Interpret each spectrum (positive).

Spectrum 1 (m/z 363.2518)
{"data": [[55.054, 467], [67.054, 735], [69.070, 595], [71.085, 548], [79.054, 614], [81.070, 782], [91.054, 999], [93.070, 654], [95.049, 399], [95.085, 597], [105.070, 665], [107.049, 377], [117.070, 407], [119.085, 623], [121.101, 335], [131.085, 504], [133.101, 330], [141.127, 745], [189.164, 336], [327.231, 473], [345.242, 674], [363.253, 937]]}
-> Assigned ions: 345.242 C22H33O3+, 141.127 C9H17O+, 105.070 C8H9+, 91.054 C7H7+, 81.070 C6H9+, 67.054 C5H7+. The ion is C22H35O4+. (p = 1.00). It comes off at 2.7 min.

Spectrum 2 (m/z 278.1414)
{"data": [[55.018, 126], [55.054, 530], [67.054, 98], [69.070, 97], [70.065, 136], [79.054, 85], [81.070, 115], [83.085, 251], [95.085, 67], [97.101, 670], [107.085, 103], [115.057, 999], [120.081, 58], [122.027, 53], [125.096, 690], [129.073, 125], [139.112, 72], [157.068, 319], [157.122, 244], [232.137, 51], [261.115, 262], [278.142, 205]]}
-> Peaks explained: 125.096 C8H13O+, 115.057 C6H11S+. Ion C12H24NO4S+, likely [M+H]+ of C12H23NO4S; structure open. Likely class: Carboxylic acids and derivatives. (p = 0.97). It comes off at 2.5 min.
Chance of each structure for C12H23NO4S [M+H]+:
  CCCCCC(CC(=O)OC)SCC(N)C(=O)O (in silico) (0.22)
  not listed (0.78)

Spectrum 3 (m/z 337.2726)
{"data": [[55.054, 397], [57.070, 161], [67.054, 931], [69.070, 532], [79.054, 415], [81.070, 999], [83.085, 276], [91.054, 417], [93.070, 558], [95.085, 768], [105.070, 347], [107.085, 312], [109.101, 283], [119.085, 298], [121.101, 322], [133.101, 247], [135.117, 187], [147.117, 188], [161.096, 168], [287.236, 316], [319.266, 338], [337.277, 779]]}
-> No annotation. It comes off at 3.5 min.

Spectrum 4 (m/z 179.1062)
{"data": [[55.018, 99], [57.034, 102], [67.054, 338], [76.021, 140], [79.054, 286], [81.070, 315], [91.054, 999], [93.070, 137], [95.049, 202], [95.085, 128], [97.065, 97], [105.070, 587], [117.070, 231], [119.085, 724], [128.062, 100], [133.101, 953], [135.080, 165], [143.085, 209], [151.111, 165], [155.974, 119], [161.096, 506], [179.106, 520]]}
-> Fragment formulas: 133.101 C10H13+, 119.085 C9H11+, 105.070 C8H9+, 91.054 C7H7+. The ion is C11H15O2+. (p = 1.00). It comes off at 2.8 min.

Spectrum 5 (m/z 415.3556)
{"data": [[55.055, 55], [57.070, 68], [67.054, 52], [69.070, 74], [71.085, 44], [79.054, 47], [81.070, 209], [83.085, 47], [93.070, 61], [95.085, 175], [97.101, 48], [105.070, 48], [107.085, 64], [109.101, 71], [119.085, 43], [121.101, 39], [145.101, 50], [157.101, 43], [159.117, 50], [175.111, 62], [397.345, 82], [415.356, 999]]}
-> Fragment formulas: 397.345 C28H45O+, 95.085 C7H11+, 81.070 C6H9+, 69.070 C5H9+. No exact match. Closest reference: ergocalciferol, C=C1CCC(O)CC1=CC=C1CCCC2(C)C1CCC2C(C)C=CC(C)C(C)C ([M+H]+ 397.3465), shifted by +18.0106 (+H2O). (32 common, 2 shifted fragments) That gives C28H47O2+. Most simply water added: a hydrated form, or a less dehydrated ion of the same compound, position undetermined. The link is tentative. It comes off at 3.5 min.

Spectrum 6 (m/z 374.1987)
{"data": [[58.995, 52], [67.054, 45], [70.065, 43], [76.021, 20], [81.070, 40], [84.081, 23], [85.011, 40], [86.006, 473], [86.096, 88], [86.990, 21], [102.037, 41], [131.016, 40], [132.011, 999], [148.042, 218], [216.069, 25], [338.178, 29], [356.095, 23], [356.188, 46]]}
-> Main product ions: 356.188 C18H30NO4S+, 148.042 C5H10NO2S+, 132.011 C4H6NO2S+, 86.096 C5H12N+, 86.006 C3H4NS+, 58.995 C2H3S+. Ion formula probably C18H32NO5S+. (p = 0.65). It comes off at 2.5 min.

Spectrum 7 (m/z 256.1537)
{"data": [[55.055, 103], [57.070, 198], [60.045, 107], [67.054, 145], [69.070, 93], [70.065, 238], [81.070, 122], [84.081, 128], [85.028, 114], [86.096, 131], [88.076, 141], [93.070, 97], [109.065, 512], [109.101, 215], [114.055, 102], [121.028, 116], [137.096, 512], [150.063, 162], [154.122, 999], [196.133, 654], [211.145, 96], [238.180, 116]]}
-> Main product ions: 196.133 C11H18NO2+, 154.122 C9H16NO+, 137.096 C9H13O+. The ion is C13H22NO4+. (p = 0.99). It comes off at 2.5 min.

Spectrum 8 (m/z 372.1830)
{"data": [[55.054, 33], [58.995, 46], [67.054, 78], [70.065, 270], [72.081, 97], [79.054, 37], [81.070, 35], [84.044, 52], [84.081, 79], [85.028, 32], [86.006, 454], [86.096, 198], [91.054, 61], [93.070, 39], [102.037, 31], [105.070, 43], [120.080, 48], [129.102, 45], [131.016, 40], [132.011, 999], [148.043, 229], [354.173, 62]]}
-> Fragments: 148.043 C5H10NO2S+, 132.011 C4H6NO2S+, 86.006 C3H4NS+, 70.065 C4H8N+. Precursor ion composition C18H30NO5S+; no structure assigned. It comes off at 2.5 min.

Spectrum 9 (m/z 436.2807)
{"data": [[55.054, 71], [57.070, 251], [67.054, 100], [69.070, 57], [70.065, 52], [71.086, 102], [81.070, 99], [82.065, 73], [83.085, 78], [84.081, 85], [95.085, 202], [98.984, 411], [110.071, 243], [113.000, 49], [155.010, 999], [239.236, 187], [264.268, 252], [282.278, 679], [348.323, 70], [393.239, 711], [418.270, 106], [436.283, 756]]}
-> Peaks explained: 393.239 C19H38O6P+, 155.010 C3H8O5P+. Ion formula probably C21H43NO6P+. (p = 0.60). It comes off at 2.9 min.

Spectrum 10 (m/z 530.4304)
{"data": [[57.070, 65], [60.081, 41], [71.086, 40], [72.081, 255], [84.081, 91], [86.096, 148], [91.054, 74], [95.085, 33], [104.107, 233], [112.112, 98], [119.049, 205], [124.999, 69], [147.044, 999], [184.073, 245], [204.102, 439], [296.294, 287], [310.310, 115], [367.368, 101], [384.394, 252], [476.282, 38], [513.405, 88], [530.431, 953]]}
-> Main product ions: 384.394 C23H50N3O+, 296.294 C19H38NO+, 204.102 C12H14NO2+, 147.044 C9H7O2+, 104.107 C5H14NO+, 72.081 C4H10N+. Ion C32H56N3O3+, likely [M+H]+ of C32H55N3O3; structure open. (p = 0.94). It comes off at 2.9 min.
Chance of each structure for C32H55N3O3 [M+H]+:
  CCCCCCCCCCCCCCCC(=O)NCCCCN(CCCN)C(=O)C=Cc1ccc(O)cc1 (in silico) (0.12)
  not listed (0.88)

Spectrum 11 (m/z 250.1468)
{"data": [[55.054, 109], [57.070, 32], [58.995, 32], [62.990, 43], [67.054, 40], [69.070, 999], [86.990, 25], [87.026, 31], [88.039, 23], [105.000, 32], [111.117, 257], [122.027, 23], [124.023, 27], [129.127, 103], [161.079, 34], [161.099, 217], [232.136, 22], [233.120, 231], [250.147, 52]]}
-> Assigned ions: 111.117 C8H15+, 69.070 C5H9+. The ion is C11H24NO3S+. (p = 0.99). It comes off at 2.4 min.

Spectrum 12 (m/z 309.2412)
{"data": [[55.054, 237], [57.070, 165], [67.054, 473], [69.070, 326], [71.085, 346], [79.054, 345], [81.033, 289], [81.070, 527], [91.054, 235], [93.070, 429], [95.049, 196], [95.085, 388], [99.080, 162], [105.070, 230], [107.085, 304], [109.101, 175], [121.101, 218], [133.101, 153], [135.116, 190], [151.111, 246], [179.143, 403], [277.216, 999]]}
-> Main product ions: 277.216 C18H29O2+, 93.070 C7H9+, 81.070 C6H9+, 67.054 C5H7+. The ion is C19H33O3+. Likely class: Fatty Acyls. (p = 1.00). It comes off at 3.2 min.

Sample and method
Organism or sample type: Mus musculus
Instrument: Q Exactive
This injection: health: Chagas disease; material: small intestine tissue; time: 12 days post infection; method: C8 reverse phase, positive mode, Q Exactive ddMS2; treatment: Trypanosoma cruzi infection; distance from anus: 35 cm; setting: jejunum
Data set: Mice GIMap Small-Intestine Positive
